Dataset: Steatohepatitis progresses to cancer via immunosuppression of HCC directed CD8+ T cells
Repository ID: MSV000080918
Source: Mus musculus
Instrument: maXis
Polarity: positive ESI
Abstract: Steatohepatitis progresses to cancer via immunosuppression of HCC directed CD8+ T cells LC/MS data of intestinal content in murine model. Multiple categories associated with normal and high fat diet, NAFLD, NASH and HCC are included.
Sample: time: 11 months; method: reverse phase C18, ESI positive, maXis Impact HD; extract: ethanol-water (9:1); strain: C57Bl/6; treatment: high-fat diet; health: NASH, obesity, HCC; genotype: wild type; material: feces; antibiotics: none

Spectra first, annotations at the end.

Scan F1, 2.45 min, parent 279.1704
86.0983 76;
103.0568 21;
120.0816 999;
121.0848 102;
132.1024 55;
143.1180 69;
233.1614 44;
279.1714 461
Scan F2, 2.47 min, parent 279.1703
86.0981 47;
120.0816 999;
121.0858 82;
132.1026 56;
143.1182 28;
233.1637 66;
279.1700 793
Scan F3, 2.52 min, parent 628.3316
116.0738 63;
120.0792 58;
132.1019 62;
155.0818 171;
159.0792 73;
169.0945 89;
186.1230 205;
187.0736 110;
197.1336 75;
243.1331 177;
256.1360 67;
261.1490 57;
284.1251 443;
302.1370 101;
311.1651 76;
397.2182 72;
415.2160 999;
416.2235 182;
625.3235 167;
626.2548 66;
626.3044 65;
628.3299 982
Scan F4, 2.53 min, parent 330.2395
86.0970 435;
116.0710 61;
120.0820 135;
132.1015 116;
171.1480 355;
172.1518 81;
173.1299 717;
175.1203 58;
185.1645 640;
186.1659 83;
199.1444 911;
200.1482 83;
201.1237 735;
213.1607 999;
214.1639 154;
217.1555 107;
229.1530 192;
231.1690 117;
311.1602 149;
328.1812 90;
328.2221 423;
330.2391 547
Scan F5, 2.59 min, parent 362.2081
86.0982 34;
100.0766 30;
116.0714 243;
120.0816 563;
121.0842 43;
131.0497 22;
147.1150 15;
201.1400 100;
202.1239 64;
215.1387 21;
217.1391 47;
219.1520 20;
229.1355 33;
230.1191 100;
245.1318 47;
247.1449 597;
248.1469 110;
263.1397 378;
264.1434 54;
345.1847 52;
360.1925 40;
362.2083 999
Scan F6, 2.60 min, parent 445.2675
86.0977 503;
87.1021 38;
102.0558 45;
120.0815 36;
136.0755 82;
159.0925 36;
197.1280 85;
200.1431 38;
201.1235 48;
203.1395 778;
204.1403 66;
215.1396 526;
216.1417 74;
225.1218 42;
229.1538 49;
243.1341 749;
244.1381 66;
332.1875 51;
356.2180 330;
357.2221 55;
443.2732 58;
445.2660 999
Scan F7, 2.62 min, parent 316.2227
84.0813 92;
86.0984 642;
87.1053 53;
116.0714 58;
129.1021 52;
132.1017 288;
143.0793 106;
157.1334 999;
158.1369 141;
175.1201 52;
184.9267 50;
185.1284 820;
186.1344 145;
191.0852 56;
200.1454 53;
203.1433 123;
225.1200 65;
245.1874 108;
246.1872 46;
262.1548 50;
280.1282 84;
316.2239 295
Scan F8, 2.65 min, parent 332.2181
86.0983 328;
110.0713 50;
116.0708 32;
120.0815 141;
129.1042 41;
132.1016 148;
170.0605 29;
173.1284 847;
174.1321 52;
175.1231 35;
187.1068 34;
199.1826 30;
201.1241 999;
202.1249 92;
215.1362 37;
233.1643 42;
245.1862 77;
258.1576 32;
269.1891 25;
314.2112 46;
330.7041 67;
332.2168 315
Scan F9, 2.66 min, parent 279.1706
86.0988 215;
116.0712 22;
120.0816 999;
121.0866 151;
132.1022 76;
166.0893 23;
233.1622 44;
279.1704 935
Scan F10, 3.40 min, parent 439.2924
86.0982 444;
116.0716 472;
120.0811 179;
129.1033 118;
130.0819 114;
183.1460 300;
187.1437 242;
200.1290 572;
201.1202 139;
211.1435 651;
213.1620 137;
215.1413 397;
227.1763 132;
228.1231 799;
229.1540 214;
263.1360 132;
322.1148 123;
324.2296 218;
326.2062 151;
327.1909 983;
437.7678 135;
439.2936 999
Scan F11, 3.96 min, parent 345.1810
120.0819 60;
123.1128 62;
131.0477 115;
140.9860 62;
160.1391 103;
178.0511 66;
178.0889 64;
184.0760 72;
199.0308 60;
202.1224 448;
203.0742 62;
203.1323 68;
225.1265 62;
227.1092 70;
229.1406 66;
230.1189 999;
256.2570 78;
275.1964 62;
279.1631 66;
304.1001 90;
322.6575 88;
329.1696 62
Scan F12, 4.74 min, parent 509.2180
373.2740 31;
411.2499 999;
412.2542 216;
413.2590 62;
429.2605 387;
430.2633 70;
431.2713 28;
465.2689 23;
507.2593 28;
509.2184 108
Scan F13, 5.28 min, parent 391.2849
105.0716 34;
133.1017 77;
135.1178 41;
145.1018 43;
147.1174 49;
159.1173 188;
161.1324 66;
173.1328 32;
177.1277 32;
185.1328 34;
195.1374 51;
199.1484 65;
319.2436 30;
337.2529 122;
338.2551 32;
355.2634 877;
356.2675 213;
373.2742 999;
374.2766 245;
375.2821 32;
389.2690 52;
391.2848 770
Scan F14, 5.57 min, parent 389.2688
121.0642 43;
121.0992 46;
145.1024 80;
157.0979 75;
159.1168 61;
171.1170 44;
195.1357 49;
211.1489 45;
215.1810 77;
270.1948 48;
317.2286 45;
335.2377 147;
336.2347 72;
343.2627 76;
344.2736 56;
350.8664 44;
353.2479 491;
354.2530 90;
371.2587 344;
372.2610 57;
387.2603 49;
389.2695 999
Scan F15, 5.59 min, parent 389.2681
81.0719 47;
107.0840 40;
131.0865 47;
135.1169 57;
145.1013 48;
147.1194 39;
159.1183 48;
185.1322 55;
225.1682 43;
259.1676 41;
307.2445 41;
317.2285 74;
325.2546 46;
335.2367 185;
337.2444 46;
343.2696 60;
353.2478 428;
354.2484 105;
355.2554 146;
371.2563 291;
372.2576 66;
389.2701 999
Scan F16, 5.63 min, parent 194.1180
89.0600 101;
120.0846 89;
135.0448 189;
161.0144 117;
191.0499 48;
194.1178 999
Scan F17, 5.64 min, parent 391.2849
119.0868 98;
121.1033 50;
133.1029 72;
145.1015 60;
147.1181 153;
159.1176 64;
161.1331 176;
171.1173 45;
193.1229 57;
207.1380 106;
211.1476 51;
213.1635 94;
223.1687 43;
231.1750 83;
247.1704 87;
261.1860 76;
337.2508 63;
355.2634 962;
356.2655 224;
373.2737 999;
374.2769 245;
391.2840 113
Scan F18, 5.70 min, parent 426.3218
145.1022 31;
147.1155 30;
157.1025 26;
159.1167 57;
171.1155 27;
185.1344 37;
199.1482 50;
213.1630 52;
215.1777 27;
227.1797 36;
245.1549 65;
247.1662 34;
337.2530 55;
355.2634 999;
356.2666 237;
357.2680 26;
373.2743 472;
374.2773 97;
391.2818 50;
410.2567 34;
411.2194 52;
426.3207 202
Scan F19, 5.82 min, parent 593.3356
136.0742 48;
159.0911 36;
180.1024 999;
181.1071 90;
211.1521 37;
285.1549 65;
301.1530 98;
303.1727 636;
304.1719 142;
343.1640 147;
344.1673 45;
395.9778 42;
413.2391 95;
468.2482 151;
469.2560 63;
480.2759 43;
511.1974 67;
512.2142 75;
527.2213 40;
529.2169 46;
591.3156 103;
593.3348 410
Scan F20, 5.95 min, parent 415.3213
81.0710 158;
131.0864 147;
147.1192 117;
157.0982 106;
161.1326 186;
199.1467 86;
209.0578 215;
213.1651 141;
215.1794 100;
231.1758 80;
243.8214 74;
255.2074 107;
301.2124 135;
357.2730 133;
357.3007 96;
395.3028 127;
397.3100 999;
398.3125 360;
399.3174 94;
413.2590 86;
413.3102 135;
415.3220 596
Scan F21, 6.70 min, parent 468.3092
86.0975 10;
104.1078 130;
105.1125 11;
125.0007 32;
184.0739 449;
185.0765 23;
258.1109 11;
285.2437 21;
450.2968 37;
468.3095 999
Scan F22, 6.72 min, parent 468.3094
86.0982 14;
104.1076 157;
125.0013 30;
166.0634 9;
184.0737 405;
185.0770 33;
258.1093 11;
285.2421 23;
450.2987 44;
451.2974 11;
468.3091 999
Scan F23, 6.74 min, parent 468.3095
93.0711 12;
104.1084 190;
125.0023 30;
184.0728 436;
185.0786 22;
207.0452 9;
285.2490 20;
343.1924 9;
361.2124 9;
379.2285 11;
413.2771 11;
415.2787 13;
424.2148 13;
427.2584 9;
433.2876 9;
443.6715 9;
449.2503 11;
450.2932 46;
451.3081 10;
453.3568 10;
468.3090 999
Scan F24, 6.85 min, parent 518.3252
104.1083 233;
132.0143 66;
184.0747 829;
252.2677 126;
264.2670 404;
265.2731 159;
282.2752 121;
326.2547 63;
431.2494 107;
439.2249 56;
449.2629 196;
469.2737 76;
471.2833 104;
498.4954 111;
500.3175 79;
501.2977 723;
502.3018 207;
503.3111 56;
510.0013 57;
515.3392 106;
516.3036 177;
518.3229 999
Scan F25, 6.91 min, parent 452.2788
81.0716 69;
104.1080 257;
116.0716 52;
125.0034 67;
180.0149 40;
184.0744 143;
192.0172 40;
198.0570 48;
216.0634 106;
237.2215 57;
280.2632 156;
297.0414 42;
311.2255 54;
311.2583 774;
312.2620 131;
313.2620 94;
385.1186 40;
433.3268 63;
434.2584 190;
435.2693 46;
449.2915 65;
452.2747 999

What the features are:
F1 (279.1704): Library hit: H-Phe-Leu-OH; C15H22N2O3; [M+H]+; C(=O)(O)C(CC(C)C)NC(=O)C(N)Cc1ccccc1. Could also be Phenylalanylisoleucine (CCC(C)C(NC(=O)C(N)Cc1ccccc1)C(=O)O). Belongs to Organic acids and derivatives > Carboxylic acids and derivatives.
Assigned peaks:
- 120.0816 C8H10N+ (loss of C7H13NO3)
- 132.1024 C6H14NO2+ (loss of C9H9NO)
- 279.1714 C15H23N2O3+ (precursor)
F2 (279.1703): H-Phe-Leu-OH, C15H22N2O3, [M+H]+, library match (level 2). SMILES NC(Cc1ccccc1)C(=O)NC(CC(C)C)C(=O)O The isomer Phenylalanylisoleucine (CCC(C)C(NC(=O)C(N)Cc1ccccc1)C(=O)O) fits about as well. Belongs to Organic acids and derivatives > Carboxylic acids and derivatives.
Assigned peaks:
- 120.0816 C8H10N+ (loss of C7H13NO3)
- 132.1026 C6H14NO2+ (loss of C9H9NO)
- 279.1700 C15H23N2O3+ (precursor)
F3 (628.3316): Ion C27H46N7O10+, likely [M+H]+ of C27H45N7O10; structure open.
Assigned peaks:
- 132.1019 C6H14NO2+
- 155.0818 C7H11N2O2+
- 187.0736 C8H7N6+
- 197.1336 C15H17+
- 243.1331 C9H17N5O3+•
- 261.1490 C16H21O3+
- 302.1370 C13H16N7O2+
- 311.1651 C20H23O3+
- 397.2182 C16H33N2O9+
- 415.2160 C13H31N6O9+
- 628.3299 C27H46N7O10+ (precursor)
Structure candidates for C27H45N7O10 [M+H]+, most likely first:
- CCC(C)C(NC(=O)C(CCC(=O)O)NC(=O)CNC(=O)C1CCCN1C(=O)C(NC(=O)C(N)CC(N)=O)C(C)C)C(=O)O (in silico), p=8%
- CC(C)CC(NC(=O)C(CCC(=O)O)NC(=O)CNC(=O)C1CCCN1C(=O)C(NC(=O)C(N)CC(N)=O)C(C)C)C(=O)O (in silico), p=3%
- something else, p=89%
F4 (330.2395): Ion C16H32N3O4+, likely [M+H]+ of C16H31N3O4; structure open. Estimated probability 0.99.
Assigned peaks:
- 86.0970 C5H12N+
- 116.0710 C5H10NO2+
- 120.0820 C8H10N+
- 132.1015 C6H14NO2+ (loss of C10H18N2O2)
- 185.1645 C10H21N2O+ (loss of C6H11NO3)
- 199.1444 C10H19N2O2+ (loss of C6H13NO2)
- 201.1237 C9H17N2O3+ (loss of C7H15NO)
- 213.1607 C11H21N2O2+ (loss of C5H11NO2)
- 217.1555 C10H21N2O3+ (loss of C6H11NO)
- 330.2391 C16H32N3O4+ (precursor)
F5 (362.2081): Ion formula C19H28N3O4+; adduct and structure open. Class: Carboxylic acids and derivatives. Estimated probability 0.99.
Assigned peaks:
- 100.0766 C5H10NO+
- 116.0714 C5H10NO2+
- 120.0816 C8H10N+
- 201.1400 C13H17N2+ (loss of C6H11NO4)
- 202.1239 C13H16NO+ (loss of C6H12N2O3)
- 230.1191 C14H16NO2+ (loss of C5H12N2O2)
- 247.1449 C14H19N2O2+ (loss of C5H9NO2)
- 263.1397 C14H19N2O3+ (loss of C5H9NO)
- 362.2083 C19H28N3O4+ (precursor)
F6 (445.2675): Ion C20H37N4O7+, likely [M+H]+ of C20H36N4O7; structure open.
Assigned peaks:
- 102.0558 C4H8NO2+
- 120.0815 C8H10N+
- 136.0755 C8H10NO+
- 159.0925 C10H11N2+
- 197.1280 C10H17N2O2+
- 200.1431 C14H18N+
- 201.1235 C9H17N2O3+
- 203.1395 C9H19N2O3+
- 215.1396 C10H19N2O3+
- 243.1341 C11H19N2O4+
- 332.1875 C19H26NO4+ (loss of CH11N3O3)
- 356.2180 C17H30N3O5+ (loss of C3H7NO2)
- 445.2660 C20H37N4O7+ (precursor)
F7 (316.2227): Ion C15H30N3O4+, likely [M+H]+ of C15H29N3O4; structure open. Estimated probability 0.96.
Assigned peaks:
- 84.0813 C5H10N+
- 116.0714 C5H10NO2+
- 129.1021 C6H13N2O+ (loss of C9H17NO3)
- 132.1017 C6H14NO2+ (loss of C9H16N2O2)
- 157.1334 C8H17N2O+ (loss of C7H13NO3)
- 185.1284 C9H17N2O2+ (loss of C6H13NO2)
- 203.1433 C14H19O+ (loss of CH11N3O3)
- 245.1874 C12H25N2O3+ (loss of C3H5NO)
- 316.2239 C15H30N3O4+ (precursor)
F8 (332.2181): Ion C15H30N3O5+, likely [M+H]+ of C15H29N3O5; structure open. Class: Carboxylic acids and derivatives. Estimated probability 0.98.
Assigned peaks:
- 110.0713 C5H8N3+
- 120.0815 C8H10N+
- 132.1016 C6H14NO2+
- 173.1284 C8H17N2O2+ (loss of C7H13NO3)
- 201.1241 C9H17N2O3+ (loss of C6H13NO2)
- 245.1862 C12H25N2O3+ (loss of C3H5NO2)
- 332.2168 C15H30N3O5+ (precursor)
Structure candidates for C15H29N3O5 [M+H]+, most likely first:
- Ser-Leu-Leu, CC(C)CC(NC(=O)C(CC(C)C)NC(=O)C(N)CO)C(=O)O, p=23%
- Ser-Leu-Ile, CCC(C)C(NC(=O)C(CC(C)C)NC(=O)C(N)CO)C(=O)O, p=9%
- Ser-Ile-Leu, CCC(C)C(NC(=O)C(N)CO)C(=O)NC(CC(C)C)C(=O)O, p=7%
- Ser-Ile-Ile, CCC(C)C(NC(=O)C(NC(=O)C(N)CO)C(C)CC)C(=O)O, p=5%
- something else, p=56%
F9 (279.1706): Neutral formula C15H22N2O3 ([M+H]+); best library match Phenylalanylisoleucine, SMILES C(C)C(C)C(NC(=O)C(N)Cc1ccccc1)C(=O)O. Ambiguous: H-Phe-Leu-OH (CC(C)CC(NC(=O)C(N)Cc1ccccc1)C(=O)O) fits too. Belongs to Organic acids and derivatives / Carboxylic acids and derivatives.
Assigned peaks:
- 120.0816 C8H10N+ (loss of C7H13NO3)
- 132.1022 C6H14NO2+ (loss of C9H9NO)
- 279.1704 C15H23N2O3+ (precursor)
F10 (439.2924): Ion C22H39N4O5+, likely [M+H]+ of C22H38N4O5; structure open. Class: Polypeptides. Estimated probability 0.91.
Assigned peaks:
- 116.0716 C5H10NO2+
- 120.0811 C8H10N+
- 129.1033 C6H13N2O+
- 187.1437 C9H19N2O2+
- 200.1290 C10H18NO3+
- 215.1413 C13H17N3+•
- 227.1763 C12H23N2O2+
- 228.1231 C11H18NO4+
- 263.1360 C9H19N4O5+ (loss of C13H20)
- 324.2296 C17H30N3O3+ (loss of C5H9NO2)
- 327.1909 C16H27N2O5+ (loss of C6H12N2)
- 439.2936 C22H39N4O5+ (precursor)
F11 (345.1810): Ion C19H25N2O4+, likely [M+H]+ of C19H24N2O4; structure open.
Assigned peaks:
- 120.0819 C8H10N+
- 178.0511 C9H8NO3+ (loss of C10H17NO)
- 184.0760 C12H10NO+ (loss of C7H15NO3)
- 202.1224 C13H16NO+ (loss of C6H9NO3)
- 230.1189 C14H16NO2+ (loss of C5H9NO2)
F12 (509.2180): Ion C24H38NaO8S+, likely [M+Na]+ of C24H38O8S; structure open. Class: Steroids and steroid derivatives. Estimated probability 0.98.
Assigned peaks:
- 411.2499 C24H36NaO4+ (loss of H2O4S)
- 429.2605 C24H38NaO5+ (loss of SO3)
- 509.2184 C24H38NaO8S+ (precursor)
Structure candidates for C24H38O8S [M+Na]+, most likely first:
- CC(CCC(=O)O)C1CCC2C3C(O)CC4CC(OS(=O)(=O)O)CCC4(C)C3CC(=O)C12C (in silico), p=13%
- CC(CCC(=O)O)C1CCC2C3C(OS(=O)(=O)O)CC4CC(=O)CCC4(C)C3CC(O)C12C, p=13%
- CC(CCC(=O)O)C1CCC2C3C(=O)CC4CC(O)CCC4(C)C3CC(OS(=O)(=O)O)C12C (in silico), p=3%
- something else, p=71%
F13 (391.2849): Ion formula C24H39O4+; adduct and structure open. Class: Steroids and steroid derivatives. Estimated probability 1.00.
Assigned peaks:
- 133.1017 C10H13+
- 135.1178 C10H15+
- 145.1018 C11H13+
- 147.1174 C11H15+
- 159.1173 C12H15+
- 161.1324 C12H17+
- 199.1484 C15H19+ (loss of C9H20O4)
- 337.2529 C24H33O+ (loss of 3 H2O)
- 355.2634 C24H35O2+ (loss of 2 H2O)
- 373.2742 C24H37O3+ (loss of H2O)
- 391.2848 C24H39O4+ (precursor)
F14 (389.2688): Ion formula C24H37O4+; adduct and structure open. Class: Steroids and steroid derivatives. Estimated probability 1.00.
Assigned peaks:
- 121.0642 C8H9O+
- 145.1024 C11H13+
- 159.1168 C12H15+
- 171.1170 C13H15+
- 211.1489 C16H19+ (loss of C8H18O4)
- 317.2286 C24H29+ (loss of H8O4)
- 335.2377 C24H31O+ (loss of 3 H2O)
- 343.2627 C23H35O2+ (loss of CH2O2)
- 353.2479 C24H33O2+ (loss of 2 H2O)
- 371.2587 C24H35O3+ (loss of H2O)
- 389.2695 C24H37O4+ (precursor)
Structure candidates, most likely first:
- 3,12-Diketocholanic acid, CC(CCC(=O)O)C1CCC2C3CCC4CC(=O)CCC4(C)C3CC(=O)C12C as [M+H]+, p=10%
- 7-Ketodeoxycholic acid, CC(CCC(=O)O)C1CCC2C3C(=O)CC4CC(O)CCC4(C)C3CC(O)C12C as [M+H-H2O]+, p=7%
- CC(CCC(=O)O)C1CC(=O)C2=C3CCC4CC(O)CCC4(C)C3CCC21C as [M+H]+, p=7%
- CC(CCC(=O)O)C1CCC2C3C(O)C(O)C4CC(O)CCC4(C)C3CC(O)C12C as [M+H-2H2O]+, p=4%
- 3beta,7alpha,12alpha-Trihydroxychol-5-en-24-oic Acid, CC(CCC(=O)O)C1CCC2C3C(O)C=C4CC(O)CCC4(C)C3CC(O)C12C as [M+H-H2O]+, p=3%
- something else, p=69%
F15 (389.2681): Ion formula C24H37O4+; adduct and structure open. Class: Steroids and steroid derivatives. Estimated probability 1.00.
Assigned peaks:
- 131.0865 C10H11+
- 135.1169 C10H15+
- 145.1013 C11H13+
- 185.1322 C14H17+
- 317.2285 C24H29+ (loss of H8O4)
- 325.2546 C23H33O+ (loss of CH2O2 + H2O)
- 335.2367 C24H31O+ (loss of 3 H2O)
- 353.2478 C24H33O2+ (loss of 2 H2O)
Structure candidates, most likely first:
- 3,12-Diketocholanic acid, CC(CCC(=O)O)C1CCC2C3CCC4CC(=O)CCC4(C)C3CC(=O)C12C as [M+H]+, p=25%
- CC(CCC(=O)O)C1CCC2C3C(O)C(O)C4CC(O)CCC4(C)C3CC(O)C12C as [M+H-2H2O]+, p=12%
- 3beta-Hydroxy-11-oxo-5beta-chol-8-en-24-oic Acid, CC(CCC(=O)O)C1CCC2C3=C(C(=O)CC21C)C1(C)CCC(O)CC1CC3 as [M+H]+, p=4%
- something else, p=59%
F16 (194.1180): Ion formula C11H16NO2+; adduct and structure open. Estimated probability 0.96.
Assigned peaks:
- 135.0448 C8H7O2+ (loss of C3H9N)
- 194.1178 C11H16NO2+ (precursor)
F17 (391.2849): Ion formula C24H39O4+; adduct and structure open. Class: Steroids and steroid derivatives. Estimated probability 1.00.
Assigned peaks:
- 119.0868 C9H11+
- 145.1015 C11H13+
- 147.1181 C11H15+
- 159.1176 C12H15+
- 161.1331 C12H17+
- 171.1173 C13H15+
- 193.1229 C12H17O2+ (loss of C12H22O2)
- 207.1380 C13H19O2+ (loss of C11H20O2)
- 213.1635 C16H21+ (loss of C8H18O4)
- 231.1750 C16H23O+ (loss of C8H16O3)
- 247.1704 C16H23O2+ (loss of C8H16O2)
- 261.1860 C17H25O2+ (loss of C7H14O2)
- 355.2634 C24H35O2+ (loss of 2 H2O)
- 373.2737 C24H37O3+ (loss of H2O)
- 391.2840 C24H39O4+ (precursor)
F18 (426.3218): C24H40O5, seen as [M+NH4]+. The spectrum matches cholic acid, C12CC(O)C3(C)C(C(C)CCC(=O)O)CCC3C1C(O)CC1CC(O)CCC12C (MSI level 2). Compound class: Lipids and lipid-like molecules > Steroids and steroid derivatives.
Assigned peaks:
- 145.1022 C11H13+
- 157.1025 C12H13+
- 159.1167 C12H15+
- 199.1482 C15H19+
- 227.1797 C17H23+ (loss of C7H21NO5)
- 337.2530 C24H33O+ (loss of H11NO4)
- 355.2634 C24H35O2+ (loss of H9NO3)
- 373.2743 C24H37O3+ (loss of 2 H2O + NH3)
- 426.3207 C24H44NO5+ (precursor)
F19 (593.3356): Ion C33H45N4O6+, likely [M+H]+ of C33H44N4O6; structure open. Class: Tetrapyrroles and derivatives. Estimated probability 0.94.
Assigned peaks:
- 180.1024 C10H14NO2+
- 303.1727 C20H21N3+•
- 413.2391 C19H33N4O6+ (loss of C14H12)
- 480.2759 C29H38NO5+ (loss of C4H7N3O)
- 593.3348 C33H45N4O6+ (precursor)
Structure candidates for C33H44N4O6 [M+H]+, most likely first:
- Urobilinogen, CCC1=C(C)C(Cc2[nH]c(Cc3[nH]c(CC4NC(=O)C(C)=C4CC)c(C)c3CCC(=O)O)c(CCC(=O)O)c2C)NC1=O, p=47%
- CCC1=C(C)C(Cc2[nH]c(Cc3[nH]c(CC4NC(=O)C(CC)=C4C)c(C)c3CCC(=O)O)c(CCC(=O)O)c2C)NC1=O, p=14%
- something else, p=39%
F20 (415.3213): Ion formula C27H43O3+; adduct and structure open. Class: Steroids and steroid derivatives.
Assigned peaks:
- 81.0710 C6H9+
- 131.0864 C10H11+
- 161.1326 C12H17+
- 213.1651 C16H21+
- 215.1794 C16H23+
- 231.1758 C16H23O+ (loss of C11H20O2)
- 397.3100 C27H41O2+ (loss of H2O)
- 415.3220 C27H43O3+ (precursor)
F21 (468.3092): Fragments are those of a lysophosphatidylcholine. Mass fits LPC 14:0, C22H46NO7P, as [M+H]+. Branching and the place of the chain on the backbone are not determined.
Assigned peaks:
- 104.1078 C5H14NO+
- 125.0007 C2H6O4P+
- 184.0739 C5H15NO4P+
- 285.2437 C17H33O3+ (loss of C5H14NO4P)
- 468.3095 C22H47NO7P+ (precursor)
F22 (468.3094): [M+H]+ of LPC 14:0, C22H46NO7P (rule-based lipid annotation).
Assigned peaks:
- 104.1076 C5H14NO+
- 184.0737 C5H15NO4P+
- 285.2421 C17H33O3+ (loss of C5H14NO4P)
- 450.2987 C22H45NO6P+ (loss of H2O)
- 468.3091 C22H47NO7P+ (precursor)
F23 (468.3095): lysophosphatidylcholine; LPC 14:0; C22H46NO7P; [M+H]+. Branching and the place of the chain on the backbone are not determined.
Assigned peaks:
- 184.0728 C9H12O4+•
- 468.3090 C22H47NO7P+ (precursor)
F24 (518.3252): Level 3: LPC 18:3 | C26H48NO7P | [M+H]+.
Assigned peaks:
- 184.0747 C5H15NO4P+
- 469.2737 C25H42O6P+ (loss of CH7NO)
- 501.2977 C26H46O7P+ (loss of NH3)
- 518.3229 C26H49NO7P+ (precursor)
F25 (452.2788): The ion is best explained as C21H43NO7P+.
Assigned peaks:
- 104.1080 C5H14NO+
- 116.0716 C5H10NO2+
- 184.0744 C5H15NO4P+
- 216.0634 C5H15NO6P+
- 237.2215 C16H29O+
- 280.2632 C18H34NO+ (loss of C3H9O6P)
- 311.2583 C19H35O3+ (loss of C2H8NO4P)
- 452.2747 C21H43NO7P+ (precursor)
